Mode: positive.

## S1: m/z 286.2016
# big peaks (30-100%)
85.028 [C4H5O2+], 227.128 [C12H19O4+], 286.202 [C15H28NO4+ precursor]
# small peaks (0-10%)
86.032, 97.101 [C7H13+], 125.096 [C8H13O+], 144.102, 228.131
Annotation: Composition C15H28NO4+; not identified further. Class: Fatty Acyls.

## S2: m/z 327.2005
# big peaks (30-100%)
89.060 [C4H9O2+], 133.086 [C6H13O3+]
# mid-size peaks (10-30%)
177.112 [C8H17O4+]
# small peaks (0-10%)
107.070, 111.098, 117.903, 120.103, 150.027, 193.088, 269.069, 283.175, 327.201 [C14H31O8+ precursor]
Annotation: C14H30O8, seen as [M+H]+; assigned to heptaethylene glycol, OCCOCCOCCOCCOCCOCCOCCO. Class: Organooxygen compounds.
Chance of each structure for C14H30O8 [M+H]+: heptaethylene glycol, OCCOCCOCCOCCOCCOCCOCCO (97%); not listed (3%)

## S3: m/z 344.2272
# big peaks (30-100%)
89.060 [C4H9O2+], 133.086 [C6H13O3+], 177.112 [C8H17O4+], 327.201 [C14H31O8+]
# small peaks (0-10%)
86.057, 87.044, 112.099, 156.978, 216.243, 283.175 [C12H27O7+]
Annotation: C14H30O8, seen as [M+NH4]+; assigned to heptaethylene glycol, OCCOCCOCCOCCOCCOCCOCCO. Class: Organooxygen compounds.
Chance of each structure for C14H30O8 [M+NH4]+: heptaethylene glycol, OCCOCCOCCOCCOCCOCCOCCO (96%); not listed (4%)

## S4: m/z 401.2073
# big peaks (30-100%)
401.207 [C22H29N2O5+ precursor]
# mid-size peaks (10-30%)
174.091 [C11H12NO+], 240.123 [C12H18NO4+]
# small peaks (0-10%)
188.107 [C12H14NO+], 226.108 [C11H16NO4+], 228.123 [C11H18NO4+], 352.155, 354.171, 372.181 [C21H26NO5+], 383.196 [C22H27N2O4+], 384.181 [C22H26NO5+]
Annotation: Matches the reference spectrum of Reserpic acid. Formula C22H28N2O5, ion [M+H]+, structure COc1ccc2c3c([nH]c2c1)C1CC2C(CC(O)C(OC)C2C(=O)O)CN1CC3. Compound class: Alkaloids and derivatives > Corynanthean-type alkaloids. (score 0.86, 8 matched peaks).

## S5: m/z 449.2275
# big peaks (30-100%)
431.217 [C23H31N2O6+], 449.228 [C23H33N2O7+ precursor]
# mid-size peaks (10-30%)
413.207 [C23H29N2O5+]
# small peaks (0-10%)
190.086, 256.155, 284.149 [C14H22NO5+], 326.159, 381.181, 399.190, 432.221
Annotation: Ion formula probably C23H33N2O7+.
Chance of each structure for C23H32N2O7 [M+H]+: CCC1C2OC(=O)C(C)C2C2(O)CC(C3CC(C)C(=O)O3)N3CCCCC14OC(O)=NC324 (11%); not listed (89%)

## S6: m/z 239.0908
# big peaks (30-100%)
179.070 [C10H11O3+], 195.101 [C11H15O3+], 197.081 [C10H13O4+], 221.081 [C12H13O4+], 239.091 [C12H15O5+ precursor]
# mid-size peaks (10-30%)
150.969, 177.091 [C11H13O2+], 192.979, 193.086 [C11H13O3+]
# small peaks (0-10%)
132.958, 134.096, 149.096, 151.112, 174.968, 175.075, 191.971, 192.973, 203.070, 210.984, 211.096 [C11H15O4+]
Annotation: Ion C12H15O5+, likely [M+H]+ of C12H14O5; structure open.

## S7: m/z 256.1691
# big peaks (30-100%)
167.085 [C13H11+]
# mid-size peaks (10-30%)
152.062 [C12H8+•], 165.070
# small peaks (0-10%)
98.975, 109.039, 146.963, 166.077, 186.935, 197.851, 211.839
Annotation: Composition C17H22NO+; not identified further. Class: Benzene and substituted derivatives.

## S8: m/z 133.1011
# big peaks (30-100%)
105.070 [C8H9+], 133.101 [C10H13+ precursor]
# mid-size peaks (10-30%)
93.070 [C7H9+]
# small peaks (0-10%)
91.054, 106.073, 119.019
Annotation: Composition C10H13+; not identified further.

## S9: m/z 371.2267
# big peaks (30-100%)
89.060 [C4H9O2+], 133.086 [C6H13O3+]
# small peaks (0-10%)
87.044, 90.063, 113.879, 117.058, 134.089, 154.149, 177.112 [C8H17O4+], 275.719, 331.158, 336.298
Annotation: C16H34O9, seen as [M+H]+; assigned to Octaethylene glycol, OCCOCCOCCOCCOCCOCCOCCOCCO. Class: Organooxygen compounds.
Chance of each structure for C16H34O9 [M+H]+: Octaethylene glycol, OCCOCCOCCOCCOCCOCCOCCOCCO (92%); not listed (8%)

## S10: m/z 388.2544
# big peaks (30-100%)
89.060 [C4H9O2+], 133.086 [C6H13O3+]
# mid-size peaks (10-30%)
177.112 [C8H17O4+], 371.228 [C16H35O9+]
# small peaks (0-10%)
87.044, 90.063, 131.070, 134.089, 175.097, 221.139, 265.165, 283.175, 327.201, 372.230
Annotation: C16H34O9, seen as [M+NH4]+; assigned to Octaethylene glycol, OCCOCCOCCOCCOCCOCCOCCOCCO. Class: Organooxygen compounds.
Chance of each structure for C16H34O9 [M+NH4]+: Octaethylene glycol, OCCOCCOCCOCCOCCOCCOCCOCCO (90%); not listed (10%)

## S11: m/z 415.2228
# big peaks (30-100%)
415.223 [C23H31N2O5+ precursor]
# mid-size peaks (10-30%)
254.139 [C13H20NO4+]
# small peaks (0-10%)
174.091 [C11H12NO+], 188.107 [C12H14NO+], 240.123 [C12H18NO4+], 242.139 [C12H20NO4+], 354.171 [C21H24NO4+], 366.170, 383.197 [C22H27N2O4+], 386.196 [C22H28NO5+], 397.212, 398.197 [C23H28NO5+]
Annotation: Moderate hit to Methyle reserpate, COC(=O)C1C2CC3c4[nH]c5cc(OC)ccc5c4CCN3CC2CC(O)C1OC; C23H30N2O5 as [M+H]+. The formula is firmer than the structure. Compound class: Alkaloids and derivatives / Yohimbine alkaloids. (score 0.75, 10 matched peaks).

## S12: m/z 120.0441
# big peaks (30-100%)
92.049 [C6H6N+], 120.044 [C7H6NO+ precursor]
# mid-size peaks (10-30%)
104.948, 106.964
# small peaks (0-10%)
88.991, 90.948, 92.948, 94.964, 102.091, 103.058, 110.012
Annotation: Ion C7H6NO+, likely [M+H]+ of C7H5NO; structure open.
Chance of each structure for C7H5NO [M+H]+: 2-Hydroxybenzonitrile, N#Cc1ccccc1O (30%); Anthranil, c1ccc2nocc2c1 (8%); Benzisoxazole, c1ccc2oncc2c1 (6%); not listed (56%)

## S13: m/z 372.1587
# big peaks (30-100%)
148.051 [C7H6N3O+], 176.082 [C9H10N3O+]
# mid-size peaks (10-30%)
96.045 [C5H6NO+], 148.087 [C8H10N3+]
# small peaks (0-10%)
93.045 [C5H5N2+], 133.076 [C8H9N2+], 149.054, 177.085, 209.084 [C11H14ClN2+], 251.060
Annotation: C19H22ClN5O, seen as [M+H]+. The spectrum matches Trazodone, O=c1n(CCCN2CCN(c3cccc(Cl)c3)CC2)nc2ccccn12 (MSI level 2). Class: Organoheterocyclic compounds / Diazinanes. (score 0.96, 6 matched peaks).

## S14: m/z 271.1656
# big peaks (30-100%)
130.050 [C5H8NO3+], 147.077 [C5H11N2O3+]
# mid-size peaks (10-30%)
84.044 [C4H6NO+], 97.101 [C7H13+], 101.071 [C4H9N2O+], 125.096 [C8H13O+], 129.066 [C5H9N2O2+], 197.081, 221.081, 239.091, 271.165 [C13H23N2O4+ precursor]
# small peaks (0-10%)
83.060 [C4H7N2+], 137.145, 142.123 [C8H16NO+], 195.102, 195.157, 254.138 [C13H20NO4+]
Annotation: Lipid FA 8:1 amide of glutamine (C13H22N2O4, [M+H]+), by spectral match. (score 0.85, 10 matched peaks).

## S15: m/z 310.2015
# big peaks (30-100%)
85.029 [C4H5O2+], 310.202 [C17H28NO4+ precursor]
# mid-size peaks (10-30%)
121.101 [C9H13+], 149.096 [C10H13O+], 251.128 [C14H19O4+]
# small peaks (0-10%)
79.054, 86.032, 93.070 [C7H9+], 107.049, 107.086, 144.102, 167.107, 252.131, 292.109
Annotation: CAR 10:3, C17H27NO4, [M+H]+; acylcarnitine by its class-specific fragments.

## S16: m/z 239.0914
# big peaks (30-100%)
179.070 [C10H11O3+], 193.086 [C11H13O3+], 239.091 [C12H15O5+ precursor]
# mid-size peaks (10-30%)
221.081 [C12H13O4+]
# small peaks (0-10%)
165.055, 175.075, 177.091
Annotation: Composition C12H15O5+; not identified further.

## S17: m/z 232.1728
# big peaks (30-100%)
84.081 [C5H10N+], 232.171 [C12H26NOS+ precursor]
# mid-size peaks (10-30%)
82.065 [C5H8N+], 121.068 [C5H13OS+], 149.099 [C7H17OS+]
# small peaks (0-10%)
93.037 [C3H9OS+], 95.016, 98.975, 100.901, 116.986, 148.079, 158.012, 177.007, 179.165, 214.162 [C12H24NS+]
Annotation: Ion C12H26NOS+, likely [M+H]+ of C12H25NOS; structure open.
Chance of each structure for C12H25NOS [M+H]+: CSCC(C)(O)CN1CC(C(C)(C)C)C1 (8%); 1-[2-ethyl-2-(sulfanylmethyl)butyl]-3-methylpyrrolidin-3-ol, CCC(CC)(CS)CN1CCC(C)(O)C1 (3%); COC1CCN(CC(CS)C(C)(C)C)C1 (3%); not listed (86%)

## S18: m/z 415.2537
# big peaks (30-100%)
89.060 [C4H9O2+], 133.086 [C6H13O3+]
# mid-size peaks (10-30%)
177.112 [C8H17O4+]
# small peaks (0-10%)
87.044 [C4H7O2+], 106.935, 131.070 [C6H11O3+], 148.178, 205.032, 221.138 [C10H21O5+], 239.150, 278.022, 376.830
Annotation: C18H38O10, [M+H]+: Nonaethylene glycol or an isomer (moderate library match). O(CCOCCO)CCOCCOCCOCCOCCOCCOCCO. Compound class: Organic oxygen compounds / Organooxygen compounds. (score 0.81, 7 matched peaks).

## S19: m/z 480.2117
# big peaks (30-100%)
285.123 [C16H17N2O3+], 357.159 [C23H21N2O2+], 480.212 [C26H30N3O6+ precursor]
# mid-size peaks (10-30%)
194.081 [C10H12NO3+], 375.169 [C23H23N2O3+], 385.154 [C24H21N2O3+], 435.191 [C25H27N2O5+], 463.185 [C26H27N2O6+]
# small peaks (0-10%)
152.070, 166.086, 196.096, 227.117, 267.112 [C16H15N2O2+], 268.096, 282.112 [C17H16NO3+], 286.129, 287.138 [C16H19N2O3+], 299.139 [C17H19N2O3+], 329.164, 343.144, 358.162, 386.157, 399.170 [C25H23N2O3+], 403.164 [C24H23N2O4+], 417.180 [C25H25N2O4+], 436.193, 445.176, 452.217 [C25H30N3O5+]
Annotation: Ion C26H30N3O6+, likely [M+H]+ of C26H29N3O6; structure open. Class: Tetrapyrroles and derivatives.
Chance of each structure for C26H29N3O6 [M+H]+: C=CC1=C(C)C(=Cc2[nH]c(Cc3[nH]c(C=O)c(C)c3CCC(=O)O)c(CCC(=O)O)c2C)NC1=O (11%); C=CC1=C(C)C(=O)NC1=Cc1[nH]c(Cc2[nH]c(C=O)c(C)c2CCC(=O)O)c(CCC(=O)O)c1C (9%); not listed (80%)

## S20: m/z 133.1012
# big peaks (30-100%)
105.070 [C8H9+], 133.101 [C10H13+ precursor]
# mid-size peaks (10-30%)
93.070 [C7H9+]
# small peaks (0-10%)
79.054, 91.054, 106.073
Annotation: Composition C10H13+; not identified further.

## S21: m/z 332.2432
# big peaks (30-100%)
85.028 [C4H5O2+], 332.243 [C17H34NO5+ precursor]
# mid-size peaks (10-30%)
145.050 [C6H9O4+]
# small peaks (0-10%)
131.981, 133.852, 153.127 [C10H17O+], 171.138, 239.170, 255.160 [C14H23O4+], 273.170 [C14H25O5+], 286.987
Annotation: Composition C17H34NO5+; not identified further.

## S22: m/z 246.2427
# big peaks (30-100%)
246.243 [C14H32NO2+ precursor]
# small peaks (0-10%)
88.076, 106.086, 228.232 [C14H30NO+]
Annotation: Composition C14H32NO2+; not identified further.
